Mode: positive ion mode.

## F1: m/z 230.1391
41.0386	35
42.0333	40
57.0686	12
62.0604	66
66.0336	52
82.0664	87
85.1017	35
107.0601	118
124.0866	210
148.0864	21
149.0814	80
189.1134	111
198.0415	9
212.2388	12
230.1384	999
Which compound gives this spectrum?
Composition C12H16N5+; not identified further. Class: Diazines. (p = 0.94).
Peaks:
41.0386 C3H5+
42.0333 C2H4N+
57.0686 C4H9+
66.0336 C4H4N+
85.1017 C6H13+
107.0601 C6H7N2+
124.0866 C6H10N3+
148.0864 C8H10N3+ loss of C4H6N2
149.0814 C7H9N4+ loss of C5H7N
189.1134 C10H13N4+ loss of C2H3N
230.1384 C12H16N5+ (precursor)

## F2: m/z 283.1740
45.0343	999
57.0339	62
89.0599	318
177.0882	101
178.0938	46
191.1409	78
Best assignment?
Best structure, with high confidence: Hexaethylene glycol, OCCOCCOCCOCCOCCOCCO (C12H26O7, [M+H]+). Class: Organooxygen compounds. (p = 0.94).
Chance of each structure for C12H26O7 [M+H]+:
Hexaethylene glycol, OCCOCCOCCOCCOCCOCCO: 0.94
none of these: 0.06
Peaks:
45.0343 C2H5O+
57.0339 C3H5O+
89.0599 C4H9O2+ from *CCOCCO

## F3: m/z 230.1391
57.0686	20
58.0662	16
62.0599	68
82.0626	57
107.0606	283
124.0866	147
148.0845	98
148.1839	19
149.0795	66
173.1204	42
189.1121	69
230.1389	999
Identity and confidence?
Composition C12H16N5+; not identified further. Class: Diazines. (p = 0.94).
Peaks:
58.0662 C3H8N+
107.0606 C6H7N2+
124.0866 C6H10N3+
189.1121 C10H13N4+ loss of C2H3N
230.1389 C12H16N5+ (precursor)

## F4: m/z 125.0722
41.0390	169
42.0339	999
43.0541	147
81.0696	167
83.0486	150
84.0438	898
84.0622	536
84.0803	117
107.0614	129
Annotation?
Composition C6H9N2O+; not identified further. (p = 0.91).
Peaks:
41.0390 C3H5+ loss of C3H4N2O
42.0339 C2H4N+ loss of C4H5NO
43.0541 C3H7+ loss of C3H2N2O
83.0486 C5H7O+ loss of CH2N2
84.0438 C4H6NO+ loss of C2H3N

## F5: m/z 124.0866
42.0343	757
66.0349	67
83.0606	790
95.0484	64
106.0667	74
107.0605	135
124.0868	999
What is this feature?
Composition C6H10N3+; not identified further. (p = 1.00).
Peaks:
42.0343 C2H4N+ loss of C4H6N2
83.0606 C4H7N2+ loss of C2H3N
107.0605 C6H7N2+ loss of NH3
124.0868 C6H10N3+ (precursor)

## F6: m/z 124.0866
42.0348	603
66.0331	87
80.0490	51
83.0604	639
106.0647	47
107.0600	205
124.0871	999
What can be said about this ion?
Composition C6H10N3+; not identified further. (p = 1.00).
Peaks:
42.0348 C2H4N+ loss of C4H6N2
66.0331 C4H4N+ loss of C2H6N2
80.0490 C5H6N+ loss of CH4N2
83.0604 C4H7N2+ loss of C2H3N
107.0600 C6H7N2+ loss of NH3
124.0871 C6H10N3+ (precursor)

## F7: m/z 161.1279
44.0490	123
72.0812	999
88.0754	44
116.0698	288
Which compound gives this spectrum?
Composition C7H17N2O2+; not identified further. (p = 1.00).
Peaks:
44.0490 C2H6N+
72.0812 C4H10N+ loss of C3H7NO2
88.0754 C4H10NO+ loss of C3H7NO
116.0698 C5H10NO2+ loss of C2H7N

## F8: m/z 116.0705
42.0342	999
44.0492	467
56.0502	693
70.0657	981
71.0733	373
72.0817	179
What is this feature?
Composition C5H10NO2+; not identified further. (p = 1.00).
Peaks:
42.0342 C2H4N+ loss of C3H6O2
44.0492 C2H6N+ loss of C3H4O2
56.0502 C3H6N+ loss of C2H4O2
70.0657 C4H8N+ loss of CH2O2
72.0817 C4H10N+ loss of CO2

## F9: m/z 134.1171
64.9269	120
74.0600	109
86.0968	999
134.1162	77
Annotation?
Likely formula C6H15NO2 ([M+H]+, ion C6H16NO2+). (p = 0.91).
Peaks:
74.0600 C3H8NO+ loss of C3H8O
86.0968 C5H12N+ loss of CH4O2
134.1162 C6H16NO2+ (precursor)

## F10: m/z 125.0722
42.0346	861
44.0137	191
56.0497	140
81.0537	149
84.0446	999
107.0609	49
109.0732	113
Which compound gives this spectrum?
Composition C6H9N2O+; not identified further. (p = 0.91).
Peaks:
42.0346 C2H4N+ loss of C4H5NO
44.0137 CH2NO+ loss of C5H7N
56.0497 C3H6N+ loss of C3H3NO
84.0446 C4H6NO+ loss of C2H3N
107.0609 C6H7N2+ loss of H2O

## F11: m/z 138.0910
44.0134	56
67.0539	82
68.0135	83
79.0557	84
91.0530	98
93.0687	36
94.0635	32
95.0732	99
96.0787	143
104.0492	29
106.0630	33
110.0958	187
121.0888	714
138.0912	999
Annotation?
Composition C8H12NO+; not identified further. (p = 1.00).
Chance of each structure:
2,4,6-Trimethylpyridine 1-oxide, Cc1cc(C)[n+]([O-])c(C)c1 as [M+H]+: 0.09
1-hydroxy-3,4,5-trimethylpyridin-1-ium, Cc1c[n+](O)cc(C)c1C as [M]+: 0.07
1-hydroxy-2,3,6-trimethylpyridin-1-ium, Cc1ccc(C)[n+](O)c1C as [M]+: 0.06
none of these: 0.78
Peaks:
44.0134 CH2NO+ loss of C7H10
67.0539 C5H7+ loss of C3H5NO
68.0135 C3H2NO+ loss of C5H10
91.0530 C7H7+ loss of CH5NO
93.0687 C7H9+ loss of CH3NO
104.0492 C7H6N+ loss of CH6O
110.0958 C7H12N+ loss of CO
121.0888 C8H11N+•
138.0912 C8H12NO+ (precursor)

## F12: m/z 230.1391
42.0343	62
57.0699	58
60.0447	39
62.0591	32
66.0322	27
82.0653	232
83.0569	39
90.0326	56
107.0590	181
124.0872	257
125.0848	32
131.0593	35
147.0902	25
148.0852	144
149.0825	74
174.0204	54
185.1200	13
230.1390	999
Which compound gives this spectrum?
Composition C12H16N5+; not identified further. Class: Diazines. (p = 0.94).
Peaks:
42.0343 C2H4N+
57.0699 C4H9+
82.0653 C5H8N+
90.0326 C6H4N+
124.0872 C6H10N3+
131.0593 C8H7N2+ loss of C4H9N3
149.0825 C7H9N4+ loss of C5H7N
230.1390 C12H16N5+ (precursor)

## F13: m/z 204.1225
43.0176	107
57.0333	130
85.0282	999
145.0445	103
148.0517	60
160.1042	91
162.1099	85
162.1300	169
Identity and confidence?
Composition C9H18NO4+; not identified further. (p = 1.00).
Peaks:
43.0176 C2H3O+
57.0333 C3H5O+
85.0282 C4H5O2+

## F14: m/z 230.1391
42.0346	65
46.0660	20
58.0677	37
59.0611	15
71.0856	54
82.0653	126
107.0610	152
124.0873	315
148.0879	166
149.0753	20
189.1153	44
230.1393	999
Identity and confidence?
Composition C12H16N5+; not identified further. Class: Diazines. (p = 0.94).
Peaks:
42.0346 C2H4N+
46.0660 C2H8N+
59.0611 C2H7N2+
71.0856 C5H11+
82.0653 C5H8N+
107.0610 C6H7N2+
124.0873 C6H10N3+
230.1393 C12H16N5+ (precursor)

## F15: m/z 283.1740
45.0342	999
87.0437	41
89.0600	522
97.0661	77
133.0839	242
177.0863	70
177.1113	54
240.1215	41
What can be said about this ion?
Best structure, with high confidence: Hexaethylene glycol, OCCOCCOCCOCCOCCOCCO (C12H26O7, [M+H]+). Class: Organooxygen compounds. (p = 0.94).
Chance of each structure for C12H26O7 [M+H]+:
Hexaethylene glycol, OCCOCCOCCOCCOCCOCCO: 0.94
none of these: 0.06
Peaks:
45.0342 C2H5O+
87.0437 C4H7O2+
89.0600 C4H9O2+ from *CCOCCO
177.1113 C8H17O4+ from *CCOCCOCCOCCO

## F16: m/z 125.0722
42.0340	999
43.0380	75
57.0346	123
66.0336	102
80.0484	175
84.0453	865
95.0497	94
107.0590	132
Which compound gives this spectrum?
Composition C6H9N2O+; not identified further. (p = 0.91).
Peaks:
42.0340 C2H4N+ loss of C4H5NO
66.0336 C4H4N+ loss of C2H5NO
80.0484 C5H6N+ loss of CH3NO
84.0453 C4H6NO+ loss of C2H3N

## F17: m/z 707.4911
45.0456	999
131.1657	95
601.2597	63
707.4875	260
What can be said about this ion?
Not annotated.

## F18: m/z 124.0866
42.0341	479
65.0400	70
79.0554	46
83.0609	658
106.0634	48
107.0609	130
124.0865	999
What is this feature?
Composition C6H10N3+; not identified further. (p = 1.00).
Peaks:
42.0341 C2H4N+ loss of C4H6N2
83.0609 C4H7N2+ loss of C2H3N
107.0609 C6H7N2+ loss of NH3
124.0865 C6H10N3+ (precursor)

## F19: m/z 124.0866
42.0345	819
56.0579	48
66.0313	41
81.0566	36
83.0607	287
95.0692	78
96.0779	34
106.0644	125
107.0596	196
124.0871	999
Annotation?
Composition C6H10N3+; not identified further. (p = 1.00).
Peaks:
42.0345 C2H4N+ loss of C4H6N2
83.0607 C4H7N2+ loss of C2H3N
107.0596 C6H7N2+ loss of NH3
124.0871 C6H10N3+ (precursor)

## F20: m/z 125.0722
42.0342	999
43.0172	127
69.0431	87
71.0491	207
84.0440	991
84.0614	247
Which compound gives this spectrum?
Composition C6H9N2O+; not identified further. (p = 0.91).
Peaks:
42.0342 C2H4N+ loss of C4H5NO
43.0172 C2H3O+ loss of C4H6N2
71.0491 C4H7O+ loss of C2H2N2
84.0440 C4H6NO+ loss of C2H3N

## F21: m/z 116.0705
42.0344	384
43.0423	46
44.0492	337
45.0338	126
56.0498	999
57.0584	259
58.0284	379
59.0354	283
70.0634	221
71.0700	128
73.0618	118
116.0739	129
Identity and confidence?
Likely formula C5H9NO2 ([M+H]+, ion C5H10NO2+). (p = 0.91).
Peaks:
42.0344 C2H4N+ loss of C3H6O2
44.0492 C2H6N+ loss of C3H4O2
45.0338 C2H5O+ loss of C3H5NO
56.0498 C3H6N+ loss of C2H4O2
58.0284 C2H4NO+ loss of C3H6O

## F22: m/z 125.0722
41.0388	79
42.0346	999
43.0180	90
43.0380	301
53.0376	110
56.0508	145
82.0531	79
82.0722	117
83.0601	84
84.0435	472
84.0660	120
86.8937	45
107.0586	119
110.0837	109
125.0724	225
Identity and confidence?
Composition C6H9N2O+; not identified further. (p = 0.91).
Peaks:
41.0388 C3H5+ loss of C3H4N2O
42.0346 C2H4N+ loss of C4H5NO
43.0180 C2H3O+ loss of C4H6N2
53.0376 C4H5+ loss of C2H4N2O
83.0601 C4H7N2+ loss of C2H2O
84.0435 C4H6NO+ loss of C2H3N

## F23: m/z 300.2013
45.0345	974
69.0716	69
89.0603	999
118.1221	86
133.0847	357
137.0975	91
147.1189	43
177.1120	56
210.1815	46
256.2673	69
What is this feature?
Best structure, with high confidence: Hexaethylene glycol, OCCOCCOCCOCCOCCOCCO (C12H26O7, [M+NH4]+). (p = 0.90).
Chance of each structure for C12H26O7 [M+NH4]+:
Hexaethylene glycol, OCCOCCOCCOCCOCCOCCO: 0.90
none of these: 0.10
Peaks:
45.0345 C2H5O+
89.0603 C4H9O2+ from *CCOCCO
133.0847 C6H13O3+ from *CCOCCOCCO

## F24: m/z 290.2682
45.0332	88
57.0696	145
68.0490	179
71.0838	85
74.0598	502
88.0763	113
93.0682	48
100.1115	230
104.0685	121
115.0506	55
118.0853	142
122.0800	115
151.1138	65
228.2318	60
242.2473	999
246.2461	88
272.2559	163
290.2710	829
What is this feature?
Unassigned.

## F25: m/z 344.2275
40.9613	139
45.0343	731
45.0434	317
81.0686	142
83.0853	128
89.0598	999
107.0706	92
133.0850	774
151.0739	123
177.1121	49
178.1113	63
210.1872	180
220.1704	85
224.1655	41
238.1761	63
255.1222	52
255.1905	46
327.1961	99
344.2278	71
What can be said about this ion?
Best structure, with high confidence: heptaethylene glycol, OCCOCCOCCOCCOCCOCCOCCO (C14H30O8, [M+NH4]+). Class: Organooxygen compounds. (p = 0.94).
Chance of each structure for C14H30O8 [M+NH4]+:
heptaethylene glycol, OCCOCCOCCOCCOCCOCCOCCO: 0.94
none of these: 0.06
Peaks:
45.0343 C2H5O+
81.0686 C6H9+
83.0853 C6H11+
89.0598 C4H9O2+ from *CCOCCO
107.0706 C4H11O3+ from *OCCOCCO
133.0850 C6H13O3+ from *CCOCCOCCO
177.1121 C8H17O4+ from *CCOCCOCCOCCO
224.1655 C13H22NO2+
344.2278 C14H34NO8+ (precursor)

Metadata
Species: Homo sapiens
Acquired on: 6545 Q-TOF LC/MS
Dataset: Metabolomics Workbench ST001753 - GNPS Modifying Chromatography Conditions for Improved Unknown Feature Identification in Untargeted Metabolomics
